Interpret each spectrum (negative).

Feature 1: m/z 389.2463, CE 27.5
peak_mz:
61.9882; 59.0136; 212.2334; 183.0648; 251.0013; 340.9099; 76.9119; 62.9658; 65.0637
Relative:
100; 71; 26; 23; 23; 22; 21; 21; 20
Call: Unassigned.

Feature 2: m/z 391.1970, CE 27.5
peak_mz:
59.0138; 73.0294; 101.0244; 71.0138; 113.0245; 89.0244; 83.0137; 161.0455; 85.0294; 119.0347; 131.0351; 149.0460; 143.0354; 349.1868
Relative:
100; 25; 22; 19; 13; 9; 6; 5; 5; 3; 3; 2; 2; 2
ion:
C2H3O2-; C3H5O2-; C4H5O3-; C3H3O2-; C5H5O3-; C3H5O3-; C4H3O2-; C6H9O5-; C4H5O2-; -; -; -; -; -
Call: The ion is C18H31O9-. Likely class: Fatty Acyls. (p = 1.00).

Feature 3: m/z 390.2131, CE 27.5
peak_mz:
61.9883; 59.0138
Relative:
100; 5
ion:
-; C2H3O2-
Call: The ion is C18H32NO8-. (p = 0.98).

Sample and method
Study organism: Forsythia viridissima
Acquired on: Q Exactive
Study: Reference metabolome of Forsythia viridissima, several tissues, redundant spectra removed
